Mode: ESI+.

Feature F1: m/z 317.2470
[69.0699,54] C5H9+;[79.0550,29] C6H7+;[81.0700,47] C6H9+;[91.0546,48] C7H7+;[93.0701,55] C7H9+;[95.0864,40] C7H11+;[105.0699,100] C8H9+;[107.0845,35] C8H11+;[109.1034,33];[119.0873,49];[121.1019,51] C9H13+;[123.1195,29];[129.0717,28];[131.0851,40] C10H11+;[133.1008,62] C10H13+;[145.1019,57] C11H13+;[157.0999,39];[159.1171,40] C12H15+;[161.0953,34] C11H13O+;[161.1021,27];[169.1041,31];[197.1317,38]
Annotation?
Composition C21H33O2+; not identified further. Eluted at 11.7 min.
Ranked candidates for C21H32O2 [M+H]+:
Norboletone, CCC1(O)CCC2C3CCC4=CC(=O)CCC4C3CCC21CC (23%)
pregnenolone, CC(=O)C1CCC2C3CC=C4CC(O)CCC4(C)C3CCC12C (3%)
other (74%)

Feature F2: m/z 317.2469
[69.0684,36];[81.0695,43] C6H9+;[91.0536,38] C7H7+;[93.0698,30] C7H9+;[95.0853,48] C7H11+;[105.0703,100] C8H9+;[107.0853,34] C8H11+;[109.1007,34] C8H13+;[119.0849,43] C9H11+;[123.1191,28];[131.0853,59] C10H11+;[133.1009,51] C10H13+;[135.0814,28] C9H11O+;[143.0863,48] C11H11+;[145.0999,37];[157.1006,35] C12H13+;[161.0966,27] C11H13O+;[171.1154,29];[173.1330,25] C13H17+;[183.1186,32];[199.1541,33];[201.1248,27]
Annotation?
Composition C21H33O2+; not identified further. Eluted at 11.7 min.
Ranked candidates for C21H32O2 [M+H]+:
Cyclopregnol, CC(=O)C1CCC2C3CC(O)C45CC4CCC5(C)C3CCC12C (7%)
C=CC12CCC(O)CC1=CCC1C2CCC2(C)C(OC)CCC12 (4%)
pregnenolone, CC(=O)C1CCC2C3CC=C4CC(O)CCC4(C)C3CCC12C (3%)
other (86%)

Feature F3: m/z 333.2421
[67.0534,32] C5H7+;[79.0528,29];[81.0695,44] C6H9+;[91.0548,100] C7H7+;[93.0689,58] C7H9+;[95.0859,65] C7H11+;[105.0703,72] C8H9+;[107.0878,54];[109.1013,49] C8H13+;[110.1051,30];[117.0686,33];[119.0850,74] C9H11+;[121.1030,69];[131.0847,33] C10H11+;[133.1017,23] C10H13+;[135.1172,52] C10H15+;[137.0940,20];[147.1182,21];[159.1177,50] C12H15+;[161.1327,22] C12H17+;[171.1226,23];[333.2414,52] C21H33O3+ (precursor)
What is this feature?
Composition C21H33O3+; not identified further. Eluted at 11.7 min.

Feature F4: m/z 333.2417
[79.0542,37] C6H7+;[81.0707,75] C6H9+;[91.0534,92] C7H7+;[93.0699,52] C7H9+;[94.0643,33];[95.0869,31];[105.0702,73] C8H9+;[107.0854,94] C8H11+;[109.0301,27];[109.1022,49];[117.0686,35];[119.0860,100] C9H11+;[121.0990,50];[123.1184,33];[131.0848,38] C10H11+;[135.1171,27] C10H15+;[145.1017,44] C11H13+;[147.1171,63] C11H15+;[159.1190,54];[161.1333,42] C12H17+;[173.1314,30];[333.2394,40] C21H33O3+ (precursor)
What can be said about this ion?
Composition C21H33O3+; not identified further. Eluted at 11.7 min.
Ranked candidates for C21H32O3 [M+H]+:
5beta-dihydrodeoxycorticosterone, CC12CCC(=O)CC1CCC1C2CCC2(C)C(C(=O)CO)CCC12 (7%)
21-Hydroxypregnenolone, CC12CCC(O)CC1=CCC1C2CCC2(C)C(C(=O)CO)CCC12 (5%)
Alfaxalone, CC(=O)C1CCC2C3CCC4CC(O)CCC4(C)C3C(=O)CC12C (4%)
other (84%)

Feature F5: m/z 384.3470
[55.0544,6] C4H7+;[69.0698,5] C5H9+;[83.0856,23] C6H11+;[95.0899,6];[97.1017,20] C7H13+;[100.0741,6];[107.0806,5];[114.0910,9] C6H12NO+;[123.1173,11] C9H15+;[125.0968,8] C8H13O+;[135.1167,10] C10H15+;[156.1391,5] C9H18NO+;[175.1544,6];[226.2298,8];[240.2311,6] C15H30NO+;[254.2520,6];[296.3474,5];[303.3022,12];[321.3171,12];[322.3181,7];[338.3415,100] C22H44NO+ (loss of CH2O2);[339.3456,26]
Which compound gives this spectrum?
Composition C23H46NO3+; not identified further. Eluted at 11.8 min.

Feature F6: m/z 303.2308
[69.0695,32] C5H9+;[79.0535,36] C6H7+;[81.0695,42] C6H9+;[91.0535,70] C7H7+;[93.0704,80] C7H9+;[95.0524,43];[95.0862,66] C7H11+;[105.0696,100] C8H9+;[107.0855,82] C8H11+;[109.0642,36] C7H9O+;[109.1007,89] C8H13+;[117.0723,35];[119.0869,71];[121.1024,34];[131.0850,46] C10H11+;[132.0916,32];[133.0993,80];[135.0798,73] C9H11O+;[143.0840,34];[145.1006,50] C11H13+;[161.0983,41];[171.1157,64]
Best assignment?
Composition C20H31O2+; not identified further. Eluted at 11.8 min.
Ranked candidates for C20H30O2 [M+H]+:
Norethandrolone, CCC1(O)CCC2C3CCC4=CC(=O)CCC4C3CCC21C (7%)
Metenolone, CC1=CC(=O)CC2CCC3C4CCC(O)C4(C)CCC3C12C (3%)
Oxendolone, CCC1CC2C3CCC4=CC(=O)CCC4C3CCC2(C)C1O (3%)
other (87%)

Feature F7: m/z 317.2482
[69.0699,28] C5H9+;[81.0702,20] C6H9+;[91.0540,34] C7H7+;[93.0705,28] C7H9+;[95.0857,39] C7H11+;[105.0691,100] C8H9+;[107.0862,29] C8H11+;[109.1002,43] C8H13+;[119.0867,46];[123.1179,20];[131.0859,58] C10H11+;[133.0991,44];[145.1006,40] C11H13+;[147.0797,31] C10H11O+;[147.1157,25];[157.1056,32];[159.1194,37];[161.0966,31] C11H13O+;[169.1017,23] C13H13+;[173.1337,25];[211.1449,22];[229.1555,23]
What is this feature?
Composition C21H33O2+; not identified further. Eluted at 11.9 min.

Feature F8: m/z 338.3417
[57.0703,25] C4H9+;[69.0700,25] C5H9+;[79.0556,33];[83.0841,54];[88.0763,26] C4H10NO+;[91.0541,26] C7H7+;[95.0863,63] C7H11+;[97.0648,39] C6H9O+;[97.1010,60] C7H13+;[100.0744,24];[102.0909,25] C5H12NO+;[107.0877,29];[109.1015,50] C8H13+;[111.0832,36];[111.1167,61] C8H15+;[114.0907,31] C6H12NO+;[125.1324,59] C9H17+;[128.1073,50] C7H14NO+;[135.1144,31];[303.3096,33];[321.3166,55] C22H41O+ (loss of NH3);[338.3398,100] C22H44NO+ (precursor)
What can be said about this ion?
Composition C22H44NO+; not identified further. Possibly formed in the source. Eluted at 11.9 min.

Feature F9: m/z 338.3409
[57.0724,52];[67.0553,34];[81.0706,45] C6H9+;[83.0848,100] C6H11+;[93.0708,88] C7H9+;[95.0841,60];[97.0682,63];[97.1005,68] C7H13+;[99.0800,36] C6H11O+;[100.0758,42] C5H10NO+;[109.1018,91] C8H13+;[111.1170,40] C8H15+;[113.1030,37];[114.0912,73] C6H12NO+;[121.1030,42];[125.0949,59];[156.1394,34];[227.1477,32];[240.2315,37] C15H30NO+ (loss of C7H14);[303.3048,52] C22H39+ (loss of H2O + NH3);[321.3150,65] C22H41O+ (loss of NH3);[338.3403,85] C22H44NO+ (precursor)
Annotation?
Composition C22H44NO+; not identified further. Possibly formed in the source. Eluted at 11.9 min.

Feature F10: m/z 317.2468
[69.0708,30] C5H9+;[81.0699,55] C6H9+;[91.0538,37] C7H7+;[93.0697,50] C7H9+;[95.0849,34] C7H11+;[105.0695,100] C8H9+;[107.0867,41];[109.1015,45] C8H13+;[119.0851,51] C9H11+;[121.1017,31] C9H13+;[129.0689,30] C10H9+;[131.0868,54];[133.1029,37];[145.1017,50] C11H13+;[147.1173,38] C11H15+;[155.0842,30];[155.0905,29];[157.1003,34] C12H13+;[161.0959,27] C11H13O+;[161.1345,27];[169.1001,27];[171.1143,28]
What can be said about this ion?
Composition C21H33O2+; not identified further. Eluted at 11.9 min.

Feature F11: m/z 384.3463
[63.0314,12];[83.0860,16] C6H11+;[85.1021,13] C6H13+;[95.0856,10] C7H11+;[97.1011,17] C7H13+;[109.1008,14] C8H13+;[109.1073,10];[111.0825,9];[114.0946,9];[121.1016,8] C9H13+;[123.1243,8];[125.1329,10] C9H17+;[128.1116,10];[209.1989,10];[268.2628,10] C17H34NO+;[321.3140,25] C22H41O+ (loss of CH5NO2);[321.3452,12];[322.3285,10];[338.3408,100] C22H44NO+ (loss of CH2O2);[338.3746,13];[339.3484,32];[340.3711,8]
Annotation?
Composition C23H46NO3+; not identified further. Eluted at 12.0 min.

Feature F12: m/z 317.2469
[69.0693,35] C5H9+;[79.0549,20] C6H7+;[81.0704,33] C6H9+;[91.0544,27] C7H7+;[93.0696,52] C7H9+;[105.0689,100] C8H9+;[107.0843,65];[109.1004,32] C8H13+;[117.0706,22] C9H9+;[119.0854,60] C9H11+;[123.1171,31] C9H15+;[129.0685,27];[131.0855,70] C10H11+;[143.0868,27];[145.1004,94] C11H13+;[147.0781,39];[147.1164,25] C11H15+;[159.0781,21];[159.1163,40] C12H15+;[161.0965,21] C11H13O+;[161.1351,18];[169.1030,31]
Which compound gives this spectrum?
Composition C21H33O2+; not identified further. Eluted at 12.1 min.

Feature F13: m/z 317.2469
[69.0701,49] C5H9+;[81.0691,33] C6H9+;[91.0541,34] C7H7+;[93.0702,52] C7H9+;[95.0861,64] C7H11+;[105.0693,100] C8H9+;[107.0876,51];[109.1007,72] C8H13+;[117.0692,34] C9H9+;[119.0853,72] C9H11+;[131.0873,52];[133.1003,47] C10H13+;[142.0766,31];[143.0851,65] C11H11+;[145.1016,70] C11H13+;[147.0819,27];[159.1158,29];[161.0943,47];[169.1040,28];[173.1306,31];[197.1346,27];[199.1512,34]
What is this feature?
Composition C21H33O2+; not identified further. Eluted at 12.1 min.

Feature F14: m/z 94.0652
[51.0248,2];[52.0314,1];[53.0377,11] C4H5+ (loss of C2H3N);[54.0434,1];[65.0391,3] C5H5+ (loss of CH3N);[67.0406,1];[67.0535,2] C5H7+ (loss of HCN);[77.0381,2] C6H5+ (loss of NH3);[78.0354,1];[79.0408,1];[92.0491,1];[94.0649,100] C6H8N+ (precursor)
Annotation?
Composition C6H8N+; not identified further. Likely class: Pyridines and derivatives. Eluted at 12.1 min.

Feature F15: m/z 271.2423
[81.0694,42] C6H9+;[91.0536,29] C7H7+;[93.0695,44] C7H9+;[95.0858,44] C7H11+;[105.0705,68] C8H9+;[107.0858,50] C8H11+;[109.1013,41] C8H13+;[119.0862,100] C9H11+;[121.1005,49] C9H13+;[123.1160,23] C9H15+;[133.1022,33];[145.1006,43] C11H13+;[147.1173,58] C11H15+;[149.1317,37] C11H17+;[159.1161,64] C12H15+;[163.1466,22];[173.1352,30];[180.0853,31];[187.1492,20];[201.1618,24];[215.1808,40];[271.2419,79] C20H31+ (precursor)
Identity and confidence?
Composition C20H31+; not identified further. Eluted at 12.2 min.

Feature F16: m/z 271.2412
[81.0697,39] C6H9+;[93.0696,45] C7H9+;[95.0856,50] C7H11+;[105.0697,71] C8H9+;[107.0858,49] C8H11+;[109.1010,45] C8H13+;[119.0854,100] C9H11+;[121.1003,59] C9H13+;[123.1174,31] C9H15+;[131.0848,33] C10H11+;[133.1013,27] C10H13+;[135.1161,24] C10H15+;[145.1004,58] C11H13+;[147.1165,57] C11H15+;[149.1318,28] C11H17+;[159.1182,45];[161.1329,28] C12H17+;[173.1319,39] C13H17+ (loss of C7H14);[180.0815,29];[187.1475,23] C14H19+ (loss of C6H12);[215.1786,30] C16H23+ (loss of C4H8);[271.2422,76] C20H31+ (precursor)
Which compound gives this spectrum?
Composition C20H31+; not identified further. Eluted at 12.2 min.

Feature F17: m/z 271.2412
[91.0539,26] C7H7+;[93.0691,46] C7H9+;[95.0854,76] C7H11+;[105.0693,69] C8H9+;[107.0854,62] C8H11+;[109.1013,54] C8H13+;[119.0854,96] C9H11+;[121.1018,52] C9H13+;[123.1173,30] C9H15+;[133.1013,28] C10H13+;[145.1007,34] C11H13+;[147.1168,60] C11H15+;[149.1317,46] C11H17+;[159.1164,56] C12H15+;[161.1346,26];[173.1330,24] C13H17+ (loss of C7H14);[175.1480,28] C13H19+ (loss of C7H12);[180.0792,39];[187.1519,30];[201.1629,28] C15H21+ (loss of C5H10);[215.1784,49] C16H23+ (loss of C4H8);[271.2424,100] C20H31+ (precursor)
Annotation?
Composition C20H31+; not identified further. Eluted at 12.2 min.

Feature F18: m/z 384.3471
[57.0693,9] C4H9+;[81.0689,9] C6H9+;[83.0850,19] C6H11+;[95.0853,11] C7H11+;[97.1005,25] C7H13+;[107.0859,9] C8H11+;[109.1001,12];[111.0808,10] C7H11O+;[114.0912,16] C6H12NO+;[121.1014,16] C9H13+;[135.1157,18];[149.1322,10] C11H17+;[156.1480,10];[170.1538,11] C10H20NO+;[254.2591,9];[303.3054,9] C22H39+ (loss of CH7NO3);[321.3151,21] C22H41O+ (loss of CH5NO2);[321.3395,9];[322.3291,11];[338.3410,100] C22H44NO+ (loss of CH2O2);[339.3402,28];[339.3526,23]
Identity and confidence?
C23H46NO3+; most likely C23H45NO3 as [M+H]+. No structure assigned. Eluted at 12.2 min.

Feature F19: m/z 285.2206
[79.0544,28] C6H7+;[81.0699,30] C6H9+;[91.0533,32] C7H7+;[93.0705,47] C7H9+;[95.0857,40] C7H11+;[105.0704,100] C8H9+;[107.0847,60] C8H11+;[109.1019,31] C8H13+;[119.0855,57] C9H11+;[131.0842,62];[133.1020,61] C10H13+;[143.0816,38];[145.1018,61] C11H13+;[147.1159,25] C11H15+;[155.0854,25] C12H11+;[159.1153,49];[173.1345,27];[180.0843,75];[181.0860,41];[213.1641,25] C16H21+ (loss of C4H8O);[283.2089,45];[285.2198,40] C20H29O+ (precursor)
Best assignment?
Composition C20H29O+; not identified further. Eluted at 12.2 min.

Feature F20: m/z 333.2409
[91.0541,21] C7H7+;[93.0695,41] C7H9+;[95.0854,35] C7H11+;[105.0699,34] C8H9+;[107.0850,54] C8H11+;[109.1017,44] C8H13+;[119.0855,100] C9H11+;[121.1028,37];[131.0845,35];[135.1172,21] C10H15+;[137.1323,20] C10H17+;[145.0996,46];[147.1164,49] C11H15+;[157.1033,27];[159.1171,32] C12H15+;[161.1317,31] C12H17+;[173.1339,22];[186.1438,20];[189.1329,22];[215.1881,20];[271.2403,67];[272.2507,25] C20H32+•
Identity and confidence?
Composition C21H33O3+; not identified further. Eluted at 12.3 min.
Ranked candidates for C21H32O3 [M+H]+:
5beta-dihydrodeoxycorticosterone, CC12CCC(=O)CC1CCC1C2CCC2(C)C(C(=O)CO)CCC12 (7%)
21-Hydroxypregnenolone, CC12CCC(O)CC1=CCC1C2CCC2(C)C(C(=O)CO)CCC12 (5%)
Alfaxalone, CC(=O)C1CCC2C3CCC4CC(O)CCC4(C)C3C(=O)CC12C (4%)
other (84%)

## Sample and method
Source: Dictyotales
Mass spectrometer: UHPLC-ESI-MS qTof
Preparation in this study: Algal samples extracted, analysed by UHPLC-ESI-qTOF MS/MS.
Title: Dictyotales metabolomes and phylogeny project
